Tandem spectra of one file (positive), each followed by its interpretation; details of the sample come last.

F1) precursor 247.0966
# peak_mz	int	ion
124.0868	0.40
174.0678	0.08
188.0827	0.13	C12H12O2+•
189.0907	0.17	C12H13O2+
191.1059	0.09	C12H15O2+
201.0915	0.04	C13H13O2+
217.0860	1.00	C13H13O3+
247.0965	0.14	precursor
Call: Composition C14H15O4+; not identified further. Estimated probability 0.99. Retention 5.0 min.

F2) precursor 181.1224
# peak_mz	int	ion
59.0496	0.01	C3H7O+
79.0544	0.01	C6H7+
81.0699	0.02	C6H9+
84.9598	0.04
93.0699	0.05	C7H9+
95.0856	0.07	C7H11+
102.9702	0.01
107.0855	0.12	C8H11+
109.1011	0.01	C8H13+
111.0440	0.01	C6H7O2+
119.0852	0.01	C9H11+
121.0648	0.02	C8H9O+
121.1011	0.07	C9H13+
123.0806	0.02	C8H11O+
125.0598	0.02	C7H9O2+
135.1168	0.25	C10H15+
137.1324	0.01	C10H17+
139.0753	0.05	C8H11O2+
145.1012	0.06	C11H13+
153.1276	0.02	C10H17O+
163.1117	0.19	C11H15O+
181.1222	1.00	precursor
Call: Level 2: Dihydroactinidiolide | C11H16O2 | [M+H]+ | CC1(C)CCCC2(C)OC(=O)C=C12. Belongs to Benzofurans. Retention 5.2 min.

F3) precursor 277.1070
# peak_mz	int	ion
111.0442	0.16	C6H7O2+
125.0597	0.04	C7H9O2+
138.0675	0.36	C8H10O2+•
139.0389	1.00	C7H7O3+
139.0753	0.66	C8H11O2+
153.0546	0.10	C8H9O3+
193.0492	0.04
277.1073	0.07	precursor
Call: Likely formula C15H16O5 ([M+H]+, ion C15H17O5+). Estimated probability 1.00. Retention 5.2 min.
Possible structures for C15H16O5 [M+H]+ (probability): COc1cc(C)c(Oc2cc(C)cc(O)c2O)c(O)c1, p=0.30; 3-methoxyviolaceol-II, COc1cc(C)cc(Oc2c(O)cc(C)cc2O)c1O, p=0.12; 5-methoxy-4-(3-methoxy-5-methylphenoxy)benzene-1,3-diol, COc1cc(C)cc(Oc2c(O)cc(O)cc2OC)c1, p=0.06; 1-methoxy-3,5'-dimethyl-2,3'-oxybiphenyl-5,1',2'-triol, COc1cc(O)cc(C)c1Oc1cc(C)cc(O)c1O, p=0.05; Diorcinol F, COc1c(O)cc(C)cc1Oc1cc(C)cc(O)c1O, p=0.04; other, p=0.43

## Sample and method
Instrument: Q Exactive
Preparation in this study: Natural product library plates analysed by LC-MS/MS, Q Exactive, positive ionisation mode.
Method: Q Exactive, positive mode
Material: natural product library plate
Data set: NIH NPAC ACONN Natural Products - Q-Exactive - Positive
Accession: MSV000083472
